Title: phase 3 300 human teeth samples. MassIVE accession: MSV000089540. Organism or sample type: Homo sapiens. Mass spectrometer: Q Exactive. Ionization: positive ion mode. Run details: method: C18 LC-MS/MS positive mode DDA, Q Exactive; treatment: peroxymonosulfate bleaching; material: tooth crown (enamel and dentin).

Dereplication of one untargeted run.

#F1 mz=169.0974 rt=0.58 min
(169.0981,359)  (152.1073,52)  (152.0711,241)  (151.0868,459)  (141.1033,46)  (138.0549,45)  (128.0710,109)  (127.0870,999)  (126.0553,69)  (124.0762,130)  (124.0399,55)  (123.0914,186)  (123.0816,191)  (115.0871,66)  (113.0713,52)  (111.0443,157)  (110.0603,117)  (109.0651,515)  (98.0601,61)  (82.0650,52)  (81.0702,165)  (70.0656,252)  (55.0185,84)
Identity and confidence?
Composition C8H13N2O2+; not identified further. (p = 1.00).
Annotated peaks: 169.0981 = precursor; 152.0711 = C8H10NO2+ loss of NH3; 151.0868 = C8H11N2O+ loss of H2O; 141.1033 = C7H13N2O+ loss of CO; 138.0549 = C7H8NO2+ loss of CH5N; 128.0710 = C6H10NO2+ loss of C2H3N; 127.0870 = C6H11N2O+ loss of C2H2O; 126.0553 = C6H8NO2+ loss of C2H5N; 124.0762 = C7H10NO+ loss of CH3NO; 124.0399 = C6H6NO2+ loss of C2H7N; 115.0871 = C5H11N2O+ loss of C3H2O; 113.0713 = C5H9N2O+ loss of C3H4O; 111.0443 = C6H7O2+ loss of C2H6N2; 110.0603 = C6H8NO+ loss of C2H5NO; 109.0651 = C7H9O+ loss of CH4N2O; 98.0601 = C5H8NO+ loss of C3H5NO; 82.0650 = C5H8N+ loss of C3H5NO2; 81.0702 = C6H9+ loss of C2H4N2O2; 70.0656 = C4H8N+ loss of C4H5NO2; 55.0185 = C3H3O+ loss of C5H10N2O

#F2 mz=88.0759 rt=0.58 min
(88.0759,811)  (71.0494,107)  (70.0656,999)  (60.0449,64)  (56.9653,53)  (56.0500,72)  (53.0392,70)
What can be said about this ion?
Composition C4H10NO+; not identified further. (p = 1.00).
Annotated peaks: 88.0759 = precursor; 71.0494 = C4H7O+ loss of NH3; 70.0656 = C4H8N+ loss of H2O; 60.0449 = C2H6NO+ loss of C2H4; 56.0500 = C3H6N+ loss of CH4O; 53.0392 = C4H5+ loss of H2O + NH3

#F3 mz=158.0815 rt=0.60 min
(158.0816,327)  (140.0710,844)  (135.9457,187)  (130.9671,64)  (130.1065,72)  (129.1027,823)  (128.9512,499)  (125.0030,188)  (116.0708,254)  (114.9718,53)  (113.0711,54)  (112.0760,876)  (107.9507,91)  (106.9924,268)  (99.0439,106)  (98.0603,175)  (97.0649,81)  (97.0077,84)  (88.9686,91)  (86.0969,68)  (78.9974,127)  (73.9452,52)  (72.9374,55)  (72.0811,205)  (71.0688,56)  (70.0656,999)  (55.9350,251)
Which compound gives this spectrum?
Likely formula C7H11NO3 ([M+H]+, ion C7H12NO3+). (p = 0.99).
Candidates for C7H11NO3 [M+H]+, with the chance of each: N-acetylproline, CC(=O)N1CCCC1C(=O)O: 0.46; other: 0.54
Annotated peaks: 158.0816 = precursor; 140.0710 = C7H10NO2+ loss of H2O; 116.0708 = C5H10NO2+ loss of C2H2O; 112.0760 = C6H10NO+ loss of CH2O2; 99.0439 = C5H7O2+ loss of C2H5NO; 98.0603 = C5H8NO+ loss of C2H4O2; 97.0649 = C6H9O+ loss of CH3NO2; 86.0969 = C5H12N+ loss of C2O3; 72.0811 = C4H10N+ loss of C3H2O3; 70.0656 = C4H8N+ loss of C3H4O3

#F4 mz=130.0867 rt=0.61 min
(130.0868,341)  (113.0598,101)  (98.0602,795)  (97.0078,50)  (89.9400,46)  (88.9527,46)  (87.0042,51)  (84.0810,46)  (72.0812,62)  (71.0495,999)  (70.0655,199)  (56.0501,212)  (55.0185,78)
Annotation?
Composition C6H12NO2+; not identified further. (p = 1.00).
Annotated peaks: 130.0868 = precursor; 113.0598 = C6H9O2+ loss of NH3; 98.0602 = C5H8NO+ loss of CH4O; 84.0810 = C5H10N+ loss of CH2O2; 72.0812 = C4H10N+ loss of C2H2O2; 71.0495 = C4H7O+ loss of C2H5NO; 70.0655 = C4H8N+ loss of C2H4O2; 56.0501 = C3H6N+ loss of C3H6O2; 55.0185 = C3H3O+ loss of C3H9NO

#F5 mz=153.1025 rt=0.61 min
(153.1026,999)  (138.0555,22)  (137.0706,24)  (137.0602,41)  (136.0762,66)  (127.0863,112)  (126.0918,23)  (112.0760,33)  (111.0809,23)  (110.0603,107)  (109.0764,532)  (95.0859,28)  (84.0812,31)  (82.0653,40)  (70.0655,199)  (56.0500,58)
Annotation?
Composition C8H13N2O+; not identified further. (p = 0.99).
Annotated peaks: 153.1026 = precursor; 137.0706 = C7H9N2O+ loss of CH4; 136.0762 = C8H10NO+ loss of NH3; 127.0863 = C6H11N2O+ loss of C2H2; 126.0918 = C7H12NO+ loss of HCN; 112.0760 = C6H10NO+ loss of C2H3N; 110.0603 = C6H8NO+ loss of C2H5N; 109.0764 = C6H9N2+ loss of C2H4O; 95.0859 = C7H11+ loss of CH2N2O; 84.0812 = C5H10N+ loss of C3H3NO; 82.0653 = C5H8N+ loss of C3H5NO; 70.0655 = C4H8N+ loss of C4H5NO; 56.0500 = C3H6N+ loss of C5H7NO

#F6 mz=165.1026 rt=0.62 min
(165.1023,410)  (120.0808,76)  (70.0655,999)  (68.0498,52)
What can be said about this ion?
Composition C9H13N2O+; not identified further. (p = 1.00).
Annotated peaks: 165.1023 = precursor; 120.0808 = C8H10N+ loss of CH3NO; 70.0655 = C4H8N+ loss of C5H5NO; 68.0498 = C4H6N+ loss of C5H7NO

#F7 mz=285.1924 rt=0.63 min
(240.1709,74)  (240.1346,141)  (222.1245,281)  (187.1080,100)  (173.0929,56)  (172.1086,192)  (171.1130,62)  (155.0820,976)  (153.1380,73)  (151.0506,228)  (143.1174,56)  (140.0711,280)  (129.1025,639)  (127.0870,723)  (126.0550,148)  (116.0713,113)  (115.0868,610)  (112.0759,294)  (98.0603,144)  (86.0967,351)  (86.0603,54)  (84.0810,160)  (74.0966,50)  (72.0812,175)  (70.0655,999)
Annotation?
Likely formula C13H24N4O3 ([M+H]+, ion C13H25N4O3+). (p = 0.90).
Annotated peaks: 240.1709 = C12H22N3O2+ loss of CH3NO; 240.1346 = C11H18N3O3+ loss of C2H7N; 222.1245 = C11H16N3O2+ loss of C2H9NO; 187.1080 = C8H15N2O3+ loss of C5H10N2; 173.0929 = C7H13N2O3+ loss of C6H12N2; 172.1086 = C7H14N3O2+ loss of C6H11NO; 171.1130 = C8H15N2O2+ loss of C5H10N2O; 155.0820 = C7H11N2O2+ loss of C6H14N2O; 153.1380 = C9H17N2+ loss of C4H8N2O3; 151.0506 = C7H7N2O2+ loss of C6H18N2O; 143.1174 = C7H15N2O+ loss of C6H10N2O2; 140.0711 = C7H10NO2+ loss of C6H15N3O; 129.1025 = C6H13N2O+ loss of C7H12N2O2; 127.0870 = C6H11N2O+ loss of C7H14N2O2; 126.0550 = C6H8NO2+ loss of C7H17N3O; 116.0713 = C5H10NO2+ loss of C8H15N3O; 115.0868 = C5H11N2O+ loss of C8H14N2O2; 112.0759 = C6H10NO+ loss of C7H15N3O2; 98.0603 = C5H8NO+ loss of C8H17N3O2; 86.0967 = C5H12N+ loss of C8H13N3O3; 86.0603 = C4H8NO+ loss of C9H17N3O2; 84.0810 = C5H10N+; 74.0966 = C4H12N+; 72.0812 = C4H10N+; 70.0655 = C4H8N+

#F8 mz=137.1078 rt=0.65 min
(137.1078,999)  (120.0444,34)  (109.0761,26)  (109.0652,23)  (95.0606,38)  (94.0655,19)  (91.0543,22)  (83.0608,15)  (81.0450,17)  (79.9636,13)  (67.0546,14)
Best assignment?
Likely formula C8H12N2 ([M+H]+, ion C8H13N2+). (p = 0.93).
Candidates for C8H12N2 [M+H]+, with the chance of each: 6,7,8,9-tetrahydro-4H-pyrido[1,2-a]pyrimidine, C1=CN=C2CCCCN2C1: 0.09; 1,4,5,6,7,8-hexahydrocyclohepta[d]imidazole, c1nc2c([nH]1)CCCCC2: 0.04; 3-methyl-4,5,6,7-tetrahydro-2H-indazole, Cc1[nH]nc2c1CCCC2: 0.03; other: 0.84
Annotated peaks: 137.1078 = precursor; 109.0761 = C6H9N2+ loss of C2H4; 95.0606 = C5H7N2+ loss of C3H6; 94.0655 = C6H8N+ loss of C2H5N; 91.0543 = C7H7+ loss of CH6N2; 83.0608 = C4H7N2+ loss of C4H6; 81.0450 = C4H5N2+ loss of C4H8; 67.0546 = C5H7+ loss of C3H6N2

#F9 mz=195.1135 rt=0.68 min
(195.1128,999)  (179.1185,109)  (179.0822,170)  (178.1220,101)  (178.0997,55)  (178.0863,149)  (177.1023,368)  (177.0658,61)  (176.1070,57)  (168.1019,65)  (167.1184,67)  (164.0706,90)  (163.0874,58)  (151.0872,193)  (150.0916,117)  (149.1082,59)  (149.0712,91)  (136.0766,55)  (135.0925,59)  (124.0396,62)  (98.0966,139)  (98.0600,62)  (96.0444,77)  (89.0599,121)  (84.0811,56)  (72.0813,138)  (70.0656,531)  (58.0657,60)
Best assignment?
Composition C10H15N2O2+; not identified further. (p = 0.94).
Annotated peaks: 195.1128 = precursor; 179.0822 = C9H11N2O2+ loss of CH4; 178.0863 = C10H12NO2+ loss of NH3; 177.1023 = C10H13N2O+ loss of H2O; 168.1019 = C9H14NO2+ loss of HCN; 167.1184 = C9H15N2O+ loss of CO; 164.0706 = C9H10NO2+ loss of CH5N; 163.0874 = C9H11N2O+ loss of CH4O; 151.0872 = C8H11N2O+ loss of C2H4O; 150.0916 = C9H12NO+ loss of CH3NO; 149.1082 = C9H13N2+ loss of CH2O2; 149.0712 = C8H9N2O+ loss of C2H6O; 136.0766 = C8H10NO+ loss of C2H5NO; 135.0925 = C8H11N2+ loss of C2H4O2; 124.0396 = C6H6NO2+ loss of C4H9N; 98.0966 = C6H12N+ loss of C4H3NO2; 98.0600 = C5H8NO+ loss of C5H7NO; 96.0444 = C5H6NO+ loss of C5H9NO; 84.0811 = C5H10N+ loss of C5H5NO2; 72.0813 = C4H10N+ loss of C6H5NO2; 70.0656 = C4H8N+ loss of C6H7NO2; 58.0657 = C3H8N+ loss of C7H7NO2

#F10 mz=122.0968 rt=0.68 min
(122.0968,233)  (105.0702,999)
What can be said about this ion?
Composition C8H12N+; not identified further. Class: Benzene and substituted derivatives. (p = 1.00).
Annotated peaks: 122.0968 = precursor; 105.0702 = C8H9+ loss of NH3

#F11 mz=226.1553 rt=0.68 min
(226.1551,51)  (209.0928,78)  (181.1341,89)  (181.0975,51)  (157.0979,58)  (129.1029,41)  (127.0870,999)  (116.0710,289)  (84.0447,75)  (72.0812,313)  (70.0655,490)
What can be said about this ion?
Composition C11H20N3O2+; not identified further. (p = 0.97).
Annotated peaks: 226.1551 = precursor; 181.1341 = C10H17N2O+ loss of CH3NO; 181.0975 = C9H13N2O2+ loss of C2H7N; 157.0979 = C7H13N2O2+ loss of C4H7N; 129.1029 = C6H13N2O+ loss of C5H7NO; 127.0870 = C6H11N2O+ loss of C5H9NO; 116.0710 = C5H10NO2+ loss of C6H10N2; 84.0447 = C4H6NO+ loss of C7H14N2O; 72.0812 = C4H10N+ loss of C7H10N2O2; 70.0655 = C4H8N+ loss of C7H12N2O2

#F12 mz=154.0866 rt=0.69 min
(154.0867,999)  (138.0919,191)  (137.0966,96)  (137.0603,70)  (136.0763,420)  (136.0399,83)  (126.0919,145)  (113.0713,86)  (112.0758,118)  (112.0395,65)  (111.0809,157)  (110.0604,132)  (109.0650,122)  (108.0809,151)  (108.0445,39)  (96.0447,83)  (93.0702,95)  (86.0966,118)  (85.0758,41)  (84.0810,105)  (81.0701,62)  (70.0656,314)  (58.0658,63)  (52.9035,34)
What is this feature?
Composition C8H12NO2+; not identified further. (p = 1.00).
Annotated peaks: 154.0867 = precursor; 137.0603 = C8H9O2+ loss of NH3; 136.0763 = C8H10NO+ loss of H2O; 126.0919 = C7H12NO+ loss of CO; 112.0758 = C6H10NO+ loss of C2H2O; 112.0395 = C5H6NO2+ loss of C3H6; 111.0809 = C7H11O+ loss of HNCO; 110.0604 = C6H8NO+ loss of C2H4O; 109.0650 = C7H9O+ loss of CH3NO; 108.0809 = C7H10N+ loss of CH2O2; 108.0445 = C6H6NO+ loss of C2H6O; 96.0447 = C5H6NO+ loss of C3H6O; 93.0702 = C7H9+ loss of CH3NO2; 84.0810 = C5H10N+ loss of C3H2O2; 81.0701 = C6H9+ loss of C2H3NO2; 70.0656 = C4H8N+ loss of C4H4O2; 58.0658 = C3H8N+ loss of C5H4O2

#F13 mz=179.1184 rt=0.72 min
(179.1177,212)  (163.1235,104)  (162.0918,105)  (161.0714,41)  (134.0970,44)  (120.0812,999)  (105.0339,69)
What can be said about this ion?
Composition C10H15N2O+; not identified further. (p = 1.00).
Annotated peaks: 179.1177 = precursor; 162.0918 = C10H12NO+ loss of NH3; 134.0970 = C9H12N+ loss of CH3NO; 120.0812 = C8H10N+ loss of C2H5NO; 105.0339 = C7H5O+ loss of C3H10N2

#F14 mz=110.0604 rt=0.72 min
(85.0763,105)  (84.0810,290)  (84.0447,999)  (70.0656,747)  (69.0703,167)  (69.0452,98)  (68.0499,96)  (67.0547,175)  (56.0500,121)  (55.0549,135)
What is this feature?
Composition C6H8NO+; not identified further. (p = 1.00).
Annotated peaks: 84.0447 = C4H6NO+ loss of C2H2; 68.0499 = C4H6N+ loss of C2H2O; 67.0547 = C5H7+ loss of HNCO; 56.0500 = C3H6N+ loss of C3H2O; 55.0549 = C4H7+ loss of C2HNO

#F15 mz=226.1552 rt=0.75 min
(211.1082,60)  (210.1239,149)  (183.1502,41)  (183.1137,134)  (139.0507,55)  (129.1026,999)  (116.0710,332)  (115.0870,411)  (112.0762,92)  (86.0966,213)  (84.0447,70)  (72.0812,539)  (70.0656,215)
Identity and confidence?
Composition C11H20N3O2+; not identified further. (p = 0.99).
Annotated peaks: 210.1239 = C10H16N3O2+ loss of CH4; 183.1502 = C10H19N2O+ loss of HNCO; 183.1137 = C9H15N2O2+ loss of C2H5N; 139.0507 = C6H7N2O2+ loss of C5H13N; 129.1026 = C6H13N2O+ loss of C5H7NO; 116.0710 = C5H10NO2+ loss of C6H10N2; 115.0870 = C5H11N2O+ loss of C6H9NO; 112.0762 = C6H10NO+ loss of C5H10N2O; 86.0966 = C5H12N+ loss of C6H8N2O2; 84.0447 = C4H6NO+ loss of C7H14N2O; 72.0812 = C4H10N+ loss of C7H10N2O2; 70.0656 = C4H8N+ loss of C7H12N2O2

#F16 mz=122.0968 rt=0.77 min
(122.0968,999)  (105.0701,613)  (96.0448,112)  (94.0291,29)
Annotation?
Composition C8H12N+; not identified further. (p = 1.00).
Annotated peaks: 122.0968 = precursor; 105.0701 = C8H9+ loss of NH3

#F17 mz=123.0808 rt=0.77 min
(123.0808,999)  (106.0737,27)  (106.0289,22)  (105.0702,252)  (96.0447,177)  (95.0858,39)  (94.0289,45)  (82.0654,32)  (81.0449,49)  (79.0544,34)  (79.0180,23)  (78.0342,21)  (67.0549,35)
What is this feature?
Likely formula C8H10O ([M+H]+, ion C8H11O+). (p = 0.97).
Annotated peaks: 105.0702 = C8H9+ loss of H2O; 95.0858 = C7H11+ loss of CO; 79.0544 = C6H7+ loss of C2H4O; 79.0180 = C5H3O+ loss of C3H8; 67.0549 = C5H7+ loss of C3H4O

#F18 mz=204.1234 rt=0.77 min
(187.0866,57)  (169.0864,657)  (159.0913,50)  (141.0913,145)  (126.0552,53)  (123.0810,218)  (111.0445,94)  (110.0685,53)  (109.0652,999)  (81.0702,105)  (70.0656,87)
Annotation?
Likely formula C9H14O4 ([M+NH4]+, ion C9H18NO4+). Class: Lactones. (p = 0.97).
Candidates for C9H14O4 [M+NH4]+, with the chance of each: 3-(2,2-dimethyl-5-oxooxolan-3-yl)propanoic acid, CC1(C)OC(=O)CC1CCC(=O)O: 0.06; 3-hydroxy-5,5-dimethyl-3-(2-oxopropyl)oxolan-2-one, CC(=O)CC1(O)CC(C)(C)OC1=O: 0.04; other: 0.90
Annotated peaks: 169.0864 = C9H13O3+ loss of H2O + NH3; 141.0913 = C8H13O2+ loss of CH5NO2; 111.0445 = C6H7O2+ loss of C3H11NO2; 109.0652 = C7H9O+ loss of C2H9NO3; 81.0702 = C6H9+ loss of C3H9NO4

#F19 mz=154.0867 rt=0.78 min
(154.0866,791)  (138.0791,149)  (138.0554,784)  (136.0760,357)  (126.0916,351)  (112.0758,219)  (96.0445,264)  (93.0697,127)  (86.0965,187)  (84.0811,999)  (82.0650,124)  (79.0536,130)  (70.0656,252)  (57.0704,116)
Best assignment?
Composition C8H12NO2+; not identified further. (p = 1.00).
Annotated peaks: 154.0866 = precursor; 138.0554 = C7H8NO2+ loss of CH4; 136.0760 = C8H10NO+ loss of H2O; 126.0916 = C7H12NO+ loss of CO; 112.0758 = C6H10NO+ loss of C2H2O; 96.0445 = C5H6NO+ loss of C3H6O; 93.0697 = C7H9+ loss of CH3NO2; 84.0811 = C5H10N+ loss of C3H2O2; 82.0650 = C5H8N+ loss of C3H4O2; 79.0536 = C6H7+ loss of C2H5NO2; 70.0656 = C4H8N+ loss of C4H4O2; 57.0704 = C4H9+ loss of C4H3NO2

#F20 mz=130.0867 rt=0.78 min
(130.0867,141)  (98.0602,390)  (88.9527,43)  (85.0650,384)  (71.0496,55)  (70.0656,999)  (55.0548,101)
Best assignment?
Composition C6H12NO2+; not identified further. May be an in-source fragment. (p = 1.00).
Annotated peaks: 130.0867 = precursor; 98.0602 = C5H8NO+ loss of CH4O; 85.0650 = C5H9O+ loss of CH3NO; 71.0496 = C4H7O+ loss of C2H5NO; 70.0656 = C4H8N+ loss of C2H4O2; 55.0548 = C4H7+ loss of C2H5NO2
